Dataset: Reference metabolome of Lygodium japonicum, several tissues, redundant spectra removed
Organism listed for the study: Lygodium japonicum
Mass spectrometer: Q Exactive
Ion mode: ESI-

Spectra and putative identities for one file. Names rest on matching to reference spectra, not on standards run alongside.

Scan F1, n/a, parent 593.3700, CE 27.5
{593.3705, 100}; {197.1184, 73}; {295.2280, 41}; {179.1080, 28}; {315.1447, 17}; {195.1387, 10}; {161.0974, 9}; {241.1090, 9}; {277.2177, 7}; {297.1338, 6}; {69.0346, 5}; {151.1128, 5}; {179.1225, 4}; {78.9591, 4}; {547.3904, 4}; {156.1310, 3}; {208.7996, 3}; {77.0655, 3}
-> Composition C33H53O9-; not identified further. (p = 0.97).
Peaks: 69.0346 C4H5O- | 151.1128 C10H15O- | 161.0974 C11H13O- | 179.1080 C11H15O2- | 195.1387 C12H19O2- | 197.1184 C11H17O3- | 241.1090 C12H17O5- | 277.2177 C18H29O2- | 295.2280 C18H31O3- | 315.1447 C15H23O7- | 593.3705 precursor

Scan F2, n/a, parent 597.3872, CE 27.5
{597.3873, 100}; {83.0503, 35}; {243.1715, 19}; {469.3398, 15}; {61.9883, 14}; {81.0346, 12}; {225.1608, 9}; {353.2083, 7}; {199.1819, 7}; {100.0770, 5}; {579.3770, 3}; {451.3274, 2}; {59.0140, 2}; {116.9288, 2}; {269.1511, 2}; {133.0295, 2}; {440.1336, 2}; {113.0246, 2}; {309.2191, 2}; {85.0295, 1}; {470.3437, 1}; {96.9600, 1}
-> Composition C30H53N4O8-; not identified further. (p = 1.00).
Peaks: 59.0140 C2H3O2- | 81.0346 C5H5O- | 83.0503 C5H7O- | 100.0770 C5H10NO- | 113.0246 C5H5O3- | 133.0295 C8H5O2- | 199.1819 C11H23N2O- | 225.1608 C12H21N2O2- | 243.1715 C12H23N2O3- | 269.1511 C13H21N2O4- | 309.2191 C17H29N2O3- | 353.2083 C18H29N2O5- | 469.3398 C24H45N4O5- | 579.3770 C30H51N4O7- loss of H2O | 597.3873 precursor

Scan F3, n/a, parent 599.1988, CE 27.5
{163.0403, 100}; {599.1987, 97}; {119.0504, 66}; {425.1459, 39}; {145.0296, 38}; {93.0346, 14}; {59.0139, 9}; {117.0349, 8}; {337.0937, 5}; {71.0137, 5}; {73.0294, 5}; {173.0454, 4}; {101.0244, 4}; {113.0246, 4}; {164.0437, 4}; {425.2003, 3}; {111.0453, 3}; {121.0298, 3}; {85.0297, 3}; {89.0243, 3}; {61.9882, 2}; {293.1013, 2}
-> C27H35O15-; most likely C27H36O15 as [M-H]-. No structure assigned. (p = 0.97).
Peaks: 59.0139 C2H3O2- | 71.0137 C3H3O2- | 73.0294 C3H5O2- | 93.0346 C6H5O- | 117.0349 C8H5O- | 119.0504 C8H7O- | 145.0296 C9H5O2- | 163.0403 C9H7O3- | 173.0454 C7H9O5- | 337.0937 C16H17O8- | 425.1459 C20H25O10- | 599.1987 precursor

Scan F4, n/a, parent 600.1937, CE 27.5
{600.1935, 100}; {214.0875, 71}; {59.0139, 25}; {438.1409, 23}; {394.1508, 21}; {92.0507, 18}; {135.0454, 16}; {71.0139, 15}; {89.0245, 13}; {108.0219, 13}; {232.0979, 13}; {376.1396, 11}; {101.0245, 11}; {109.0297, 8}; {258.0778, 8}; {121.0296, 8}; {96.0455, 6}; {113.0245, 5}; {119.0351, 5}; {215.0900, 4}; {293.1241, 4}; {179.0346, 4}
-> Best ion formula, uncertain: C26H34NO15-. (p = 0.63).
Peaks: 59.0139 C2H3O2- | 71.0139 C3H3O2- | 89.0245 C3H5O3- | 92.0507 C6H6N- | 96.0455 C5H6NO- | 101.0245 C4H5O3- | 108.0219 C6H4O2-• | 109.0297 C6H5O2- | 113.0245 C5H5O3- | 119.0351 C4H7O4- | 121.0296 C7H5O2- | 135.0454 C8H7O2- | 179.0346 C9H7O4- | 214.0875 C13H12NO2- | 232.0979 C13H14NO3- | 258.0778 C14H12NO4- | 293.1241 C12H21O8- | 376.1396 C16H24O10-• | 394.1508 C19H24NO8- | 438.1409 C20H24NO10- | 600.1935 precursor

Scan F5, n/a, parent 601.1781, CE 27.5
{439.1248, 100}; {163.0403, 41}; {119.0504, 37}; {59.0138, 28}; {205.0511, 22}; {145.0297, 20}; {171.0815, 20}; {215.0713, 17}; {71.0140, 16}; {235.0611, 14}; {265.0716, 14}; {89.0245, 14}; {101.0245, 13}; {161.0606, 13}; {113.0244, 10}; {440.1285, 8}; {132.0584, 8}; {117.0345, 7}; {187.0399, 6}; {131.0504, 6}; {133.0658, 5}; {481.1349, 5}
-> C26H33O16-; most likely C26H34O16 as [M-H]-. No structure assigned. (p = 0.82).
Peaks: 59.0138 C2H3O2- | 71.0140 C3H3O2- | 89.0245 C3H5O3- | 101.0245 C4H5O3- | 113.0244 C5H5O3- | 117.0345 C8H5O- | 119.0504 C8H7O- | 131.0504 C9H7O- | 133.0658 C9H9O- | 145.0297 C9H5O2- | 161.0606 C10H9O2- | 163.0403 C9H7O3- | 171.0815 C12H11O- | 187.0399 C11H7O3- | 205.0511 C11H9O4- | 215.0713 C13H11O3- | 235.0611 C12H11O5- | 265.0716 C13H13O6- | 439.1248 C20H23O11- | 481.1349 C22H25O12-

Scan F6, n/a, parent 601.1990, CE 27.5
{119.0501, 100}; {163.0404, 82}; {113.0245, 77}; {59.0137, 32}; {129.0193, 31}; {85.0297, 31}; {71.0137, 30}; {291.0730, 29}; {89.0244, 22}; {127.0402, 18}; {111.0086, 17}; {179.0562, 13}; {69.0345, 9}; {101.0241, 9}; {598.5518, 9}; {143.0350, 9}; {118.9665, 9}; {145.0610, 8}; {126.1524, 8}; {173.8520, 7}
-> Formula only (level 4): ion C23H37O18-; adduct uncertain.
Peaks: 59.0137 C2H3O2- | 69.0345 C4H5O- | 71.0137 C3H3O2- | 85.0297 C4H5O2- | 89.0244 C3H5O3- | 101.0241 C4H5O3- | 111.0086 C5H3O3- | 113.0245 C5H5O3- | 119.0501 C8H7O- | 127.0402 C6H7O3- | 129.0193 C5H5O4- | 143.0350 C6H7O4- | 163.0404 C9H7O3- | 179.0562 C6H11O6- | 291.0730 C11H15O9-

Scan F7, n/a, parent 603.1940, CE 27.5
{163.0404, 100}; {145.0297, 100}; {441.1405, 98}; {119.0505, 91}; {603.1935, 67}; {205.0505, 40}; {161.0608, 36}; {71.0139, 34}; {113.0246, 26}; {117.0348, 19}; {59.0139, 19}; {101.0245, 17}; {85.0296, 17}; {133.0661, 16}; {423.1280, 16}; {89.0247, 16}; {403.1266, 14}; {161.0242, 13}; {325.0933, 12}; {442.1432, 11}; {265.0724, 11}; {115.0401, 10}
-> Composition C26H35O16-; not identified further. (p = 1.00).
Peaks: 59.0139 C2H3O2- | 71.0139 C3H3O2- | 85.0296 C4H5O2- | 89.0247 C3H5O3- | 101.0245 C4H5O3- | 113.0246 C5H5O3- | 115.0401 C5H7O3- | 117.0348 C8H5O- | 119.0505 C8H7O- | 133.0661 C9H9O- | 145.0297 C9H5O2- | 161.0242 C9H5O3- | 161.0608 C10H9O2- | 163.0404 C9H7O3- | 205.0505 C11H9O4- | 265.0724 C13H13O6- | 325.0933 C15H17O8- | 403.1266 C17H23O11- | 441.1405 C20H25O11- | 603.1935 precursor

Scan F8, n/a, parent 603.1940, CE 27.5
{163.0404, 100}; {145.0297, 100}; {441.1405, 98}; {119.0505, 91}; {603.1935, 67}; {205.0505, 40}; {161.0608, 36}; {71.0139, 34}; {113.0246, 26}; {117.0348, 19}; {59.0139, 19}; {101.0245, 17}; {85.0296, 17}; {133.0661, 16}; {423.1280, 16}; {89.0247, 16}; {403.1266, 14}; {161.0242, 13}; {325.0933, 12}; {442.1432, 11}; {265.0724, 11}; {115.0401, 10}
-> Composition C26H35O16-; not identified further. (p = 1.00).
Peaks: 59.0139 C2H3O2- | 71.0139 C3H3O2- | 85.0296 C4H5O2- | 89.0247 C3H5O3- | 101.0245 C4H5O3- | 113.0246 C5H5O3- | 115.0401 C5H7O3- | 117.0348 C8H5O- | 119.0505 C8H7O- | 133.0661 C9H9O- | 145.0297 C9H5O2- | 161.0242 C9H5O3- | 161.0608 C10H9O2- | 163.0404 C9H7O3- | 205.0505 C11H9O4- | 265.0724 C13H13O6- | 325.0933 C15H17O8- | 403.1266 C17H23O11- | 441.1405 C20H25O11- | 603.1935 precursor

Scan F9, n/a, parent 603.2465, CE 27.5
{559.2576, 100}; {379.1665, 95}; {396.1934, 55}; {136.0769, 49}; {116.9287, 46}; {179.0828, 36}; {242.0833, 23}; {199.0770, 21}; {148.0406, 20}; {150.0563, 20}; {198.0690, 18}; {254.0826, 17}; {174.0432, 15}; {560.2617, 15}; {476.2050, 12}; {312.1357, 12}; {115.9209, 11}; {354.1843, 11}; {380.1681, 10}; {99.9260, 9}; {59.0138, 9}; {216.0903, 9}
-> C32H35N4O8-; most likely C32H36N4O8 as [M-H]-. No structure assigned. (p = 0.95).
Peaks: 59.0138 C2H3O2- | 136.0769 C8H10NO- | 148.0406 C8H6NO2- | 150.0563 C8H8NO2- | 174.0432 C9H6N2O2-• | 179.0828 C9H11N2O2- | 198.0690 C13H10O2-• | 199.0770 C13H11O2- | 242.0833 C14H12NO3- | 254.0826 C15H12NO3- | 312.1357 C17H18N3O3- | 379.1665 C22H23N2O4- | 396.1934 C22H26N3O4- | 476.2050 C23H30N3O8- | 559.2576 C31H35N4O6- loss of CO2

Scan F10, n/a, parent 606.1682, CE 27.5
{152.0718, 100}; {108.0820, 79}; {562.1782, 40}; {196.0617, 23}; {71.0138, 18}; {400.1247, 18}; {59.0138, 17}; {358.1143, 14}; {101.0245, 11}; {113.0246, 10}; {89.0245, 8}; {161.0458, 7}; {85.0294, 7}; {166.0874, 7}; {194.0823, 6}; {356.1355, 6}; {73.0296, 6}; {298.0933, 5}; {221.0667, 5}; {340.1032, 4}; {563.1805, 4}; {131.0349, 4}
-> Best ion formula, uncertain: C24H32NO17-. (p = 0.61).
Peaks: 59.0138 C2H3O2- | 71.0138 C3H3O2- | 73.0296 C3H5O2- | 85.0294 C4H5O2- | 89.0245 C3H5O3- | 101.0245 C4H5O3- | 108.0820 C7H10N- | 113.0246 C5H5O3- | 131.0349 C5H7O4- | 152.0718 C8H10NO2- | 161.0458 C6H9O5- | 166.0874 C9H12NO2- | 194.0823 C10H12NO3- | 196.0617 C9H10NO4- | 221.0667 C8H13O7- | 298.0933 C13H16NO7- | 356.1355 C16H22NO8- | 358.1143 C15H20NO9- | 400.1247 C17H22NO10- | 562.1782 C23H32NO15- loss of CO2

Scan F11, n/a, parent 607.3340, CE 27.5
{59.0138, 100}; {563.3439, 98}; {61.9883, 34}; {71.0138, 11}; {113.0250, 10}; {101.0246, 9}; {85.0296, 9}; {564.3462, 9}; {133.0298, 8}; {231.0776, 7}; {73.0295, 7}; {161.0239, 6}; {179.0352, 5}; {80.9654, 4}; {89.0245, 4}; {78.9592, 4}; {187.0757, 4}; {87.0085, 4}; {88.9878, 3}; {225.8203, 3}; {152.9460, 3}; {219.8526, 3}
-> Composition C29H51O13-; not identified further. (p = 0.95).
Peaks: 59.0138 C2H3O2- | 71.0138 C3H3O2- | 73.0295 C3H5O2- | 85.0296 C4H5O2- | 89.0245 C3H5O3- | 101.0246 C4H5O3- | 113.0250 C5H5O3- | 133.0298 C8H5O2- | 161.0239 C9H5O3- | 179.0352 C9H7O4- | 563.3439 C28H51O11- loss of CO2

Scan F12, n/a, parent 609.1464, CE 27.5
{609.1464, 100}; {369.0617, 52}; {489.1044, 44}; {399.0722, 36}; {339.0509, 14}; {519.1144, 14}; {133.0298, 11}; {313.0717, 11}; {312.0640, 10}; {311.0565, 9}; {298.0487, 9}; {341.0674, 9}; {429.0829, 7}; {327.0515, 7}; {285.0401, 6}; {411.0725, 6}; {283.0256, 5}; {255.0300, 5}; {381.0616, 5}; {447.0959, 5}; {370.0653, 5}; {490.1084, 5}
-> Formula C27H30O16, ion [M-H]-. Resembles Luteolin 6-C-glucoside 8-C-arabinoside (O=c1cc(-c2ccc(O)c(O)c2)oc2c(C3OC(CO)C(O)C(O)C3O)c(O)c(C3OC(CO)C(O)C(O)C3O)c(O)c12) but not peak for peak; possibly an isomer.
Peaks: 298.0487 C16H10O6-• | 311.0565 C17H11O6- | 312.0640 C17H12O6-• | 313.0717 C17H13O6- | 339.0509 C18H11O7- | 341.0674 C18H13O7- | 369.0617 C19H13O8- | 381.0616 C20H13O8- | 399.0722 C20H15O9- | 411.0725 C21H15O9- | 429.0829 C21H17O10- | 489.1044 C23H21O12- | 519.1144 C24H23O13- loss of C3H6O3 | 609.1464 precursor

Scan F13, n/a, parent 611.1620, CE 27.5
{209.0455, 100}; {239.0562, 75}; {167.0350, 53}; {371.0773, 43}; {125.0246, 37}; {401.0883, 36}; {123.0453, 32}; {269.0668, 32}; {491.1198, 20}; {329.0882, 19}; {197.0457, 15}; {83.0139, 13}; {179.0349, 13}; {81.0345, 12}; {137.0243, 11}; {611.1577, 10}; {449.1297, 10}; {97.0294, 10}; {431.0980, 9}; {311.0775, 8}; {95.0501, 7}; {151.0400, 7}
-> C27H31O16-; most likely C27H32O16 as [M-H]-. No structure assigned. (p = 0.99).
Peaks: 81.0345 C5H5O- | 83.0139 C4H3O2- | 95.0501 C6H7O- | 97.0294 C5H5O2- | 123.0453 C7H7O2- | 125.0246 C6H5O3- | 137.0243 C7H5O3- | 151.0400 C8H7O3- | 167.0350 C8H7O4- | 179.0349 C9H7O4- | 197.0457 C9H9O5- | 209.0455 C10H9O5- | 239.0562 C11H11O6- | 269.0668 C12H13O7- | 311.0775 C14H15O8- | 329.0882 C14H17O9- | 371.0773 C19H15O8- | 401.0883 C20H17O9- | 431.0980 C21H19O10- | 449.1297 C18H25O13- | 491.1198 C23H23O12- | 611.1577 precursor

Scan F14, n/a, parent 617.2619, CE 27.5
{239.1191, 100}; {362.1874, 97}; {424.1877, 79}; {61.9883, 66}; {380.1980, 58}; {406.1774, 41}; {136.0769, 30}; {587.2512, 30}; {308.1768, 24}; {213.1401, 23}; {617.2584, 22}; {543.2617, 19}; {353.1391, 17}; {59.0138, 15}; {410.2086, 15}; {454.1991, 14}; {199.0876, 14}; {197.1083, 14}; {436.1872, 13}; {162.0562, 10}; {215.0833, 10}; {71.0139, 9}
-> Composition C33H37N4O8-; not identified further. (p = 0.92).
Peaks: 59.0138 C2H3O2- | 71.0139 C3H3O2- | 136.0769 C8H10NO- | 162.0562 C9H8NO2- | 197.1083 C13H13N2- | 199.0876 C12H11N2O- | 213.1401 C14H17N2- | 215.0833 C12H11N2O2- | 239.1191 C15H15N2O- | 308.1768 C19H22N3O- | 362.1874 C22H24N3O2- | 380.1980 C22H26N3O3- | 406.1774 C23H24N3O4- | 410.2086 C23H28N3O4- | 424.1877 C23H26N3O5- | 436.1872 C21H28N2O8-• | 454.1991 C24H28N3O6- | 543.2617 C31H35N4O5- loss of C2H2O3 | 587.2512 C32H35N4O7- loss of CH2O | 617.2584 precursor

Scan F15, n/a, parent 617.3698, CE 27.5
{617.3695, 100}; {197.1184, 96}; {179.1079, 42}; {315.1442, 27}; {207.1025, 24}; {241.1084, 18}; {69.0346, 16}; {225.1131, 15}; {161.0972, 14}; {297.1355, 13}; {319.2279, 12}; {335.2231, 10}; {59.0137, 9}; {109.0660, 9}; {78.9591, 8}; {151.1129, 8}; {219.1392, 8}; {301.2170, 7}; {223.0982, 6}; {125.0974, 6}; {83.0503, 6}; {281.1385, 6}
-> Best ion formula, uncertain: C35H53O9-. (p = 0.87).
Peaks: 59.0137 C2H3O2- | 69.0346 C4H5O- | 83.0503 C5H7O- | 109.0660 C7H9O- | 125.0974 C8H13O- | 151.1129 C10H15O- | 161.0972 C11H13O- | 179.1079 C11H15O2- | 197.1184 C11H17O3- | 207.1025 C12H15O3- | 219.1392 C14H19O2- | 223.0982 C12H15O4- | 225.1131 C12H17O4- | 241.1084 C12H17O5- | 297.1355 C15H21O6- | 301.2170 C20H29O2- | 319.2279 C20H31O3- | 335.2231 C20H31O4- | 617.3695 precursor

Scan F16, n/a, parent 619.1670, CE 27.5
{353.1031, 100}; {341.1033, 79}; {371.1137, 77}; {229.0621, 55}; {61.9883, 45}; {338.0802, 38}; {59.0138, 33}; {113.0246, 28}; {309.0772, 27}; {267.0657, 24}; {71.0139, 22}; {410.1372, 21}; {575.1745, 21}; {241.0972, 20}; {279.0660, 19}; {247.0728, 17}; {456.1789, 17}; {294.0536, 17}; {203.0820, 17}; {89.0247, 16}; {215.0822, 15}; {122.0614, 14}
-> Composition C29H31O15-; not identified further. (p = 0.99).
Peaks: 59.0138 C2H3O2- | 71.0139 C3H3O2- | 89.0247 C3H5O3- | 113.0246 C5H5O3- | 294.0536 C17H10O5-• | 309.0772 C18H13O5- | 338.0802 C19H14O6-• | 341.1033 C19H17O6- | 353.1031 C20H17O6- | 371.1137 C20H19O7- | 410.1372 C23H22O7-• | 456.1789 C25H28O8-•

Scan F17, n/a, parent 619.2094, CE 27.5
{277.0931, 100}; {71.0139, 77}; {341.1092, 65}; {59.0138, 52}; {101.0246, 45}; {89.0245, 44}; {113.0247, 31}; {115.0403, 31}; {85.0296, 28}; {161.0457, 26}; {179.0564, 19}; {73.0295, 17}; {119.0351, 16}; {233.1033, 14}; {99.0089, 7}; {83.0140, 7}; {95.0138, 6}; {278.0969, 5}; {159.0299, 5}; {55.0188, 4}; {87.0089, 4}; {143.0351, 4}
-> Composition C23H39O19-; not identified further. (p = 1.00).
Peaks: 55.0188 C3H3O- | 59.0138 C2H3O2- | 71.0139 C3H3O2- | 73.0295 C3H5O2- | 83.0140 C4H3O2- | 85.0296 C4H5O2- | 87.0089 C3H3O3- | 89.0245 C3H5O3- | 95.0138 C5H3O2- | 99.0089 C4H3O3- | 101.0246 C4H5O3- | 113.0247 C5H5O3- | 115.0403 C5H7O3- | 119.0351 C4H7O4- | 159.0299 C6H7O5- | 161.0457 C6H9O5- | 179.0564 C6H11O6- | 233.1033 C10H17O6- | 277.0931 C11H17O8- | 341.1092 C12H21O11-

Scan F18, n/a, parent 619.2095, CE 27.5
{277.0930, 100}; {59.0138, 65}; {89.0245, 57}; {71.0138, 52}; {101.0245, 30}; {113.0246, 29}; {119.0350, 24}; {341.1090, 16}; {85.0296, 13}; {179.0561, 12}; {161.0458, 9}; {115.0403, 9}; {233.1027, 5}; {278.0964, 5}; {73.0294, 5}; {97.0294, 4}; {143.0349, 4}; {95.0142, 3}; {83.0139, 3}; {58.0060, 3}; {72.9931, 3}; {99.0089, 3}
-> Composition C23H39O19-; not identified further. (p = 1.00).
Peaks: 59.0138 C2H3O2- | 71.0138 C3H3O2- | 73.0294 C3H5O2- | 85.0296 C4H5O2- | 89.0245 C3H5O3- | 101.0245 C4H5O3- | 113.0246 C5H5O3- | 115.0403 C5H7O3- | 119.0350 C4H7O4- | 161.0458 C6H9O5- | 179.0561 C6H11O6- | 233.1027 C10H17O6- | 277.0930 C11H17O8- | 341.1090 C12H21O11-

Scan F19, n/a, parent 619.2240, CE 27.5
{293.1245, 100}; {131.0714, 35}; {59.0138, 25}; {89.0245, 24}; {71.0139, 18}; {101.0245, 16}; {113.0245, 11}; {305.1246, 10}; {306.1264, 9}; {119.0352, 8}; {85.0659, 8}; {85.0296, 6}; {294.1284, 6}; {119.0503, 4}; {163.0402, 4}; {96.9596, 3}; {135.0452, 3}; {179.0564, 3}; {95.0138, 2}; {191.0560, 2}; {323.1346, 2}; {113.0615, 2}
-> Composition C27H39O16-; not identified further. (p = 0.96).
Peaks: 59.0138 C2H3O2- | 71.0139 C3H3O2- | 85.0296 C4H5O2- | 85.0659 C5H9O- | 89.0245 C3H5O3- | 101.0245 C4H5O3- | 113.0245 C5H5O3- | 119.0352 C4H7O4- | 119.0503 C8H7O- | 131.0714 C6H11O3- | 293.1245 C12H21O8- | 305.1246 C13H21O8-

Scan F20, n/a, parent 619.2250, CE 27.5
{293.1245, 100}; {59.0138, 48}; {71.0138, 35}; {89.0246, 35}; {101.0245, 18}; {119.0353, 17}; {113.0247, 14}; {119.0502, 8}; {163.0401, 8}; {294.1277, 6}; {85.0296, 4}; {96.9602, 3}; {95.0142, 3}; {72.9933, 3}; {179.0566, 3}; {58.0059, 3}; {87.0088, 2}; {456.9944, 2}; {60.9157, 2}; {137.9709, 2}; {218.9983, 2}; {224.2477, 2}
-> Composition C27H39O16-; not identified further. (p = 0.96).
Peaks: 59.0138 C2H3O2- | 71.0138 C3H3O2- | 85.0296 C4H5O2- | 89.0246 C3H5O3- | 101.0245 C4H5O3- | 113.0247 C5H5O3- | 119.0353 C4H7O4- | 119.0502 C8H7O- | 163.0401 C9H7O3- | 293.1245 C12H21O8-
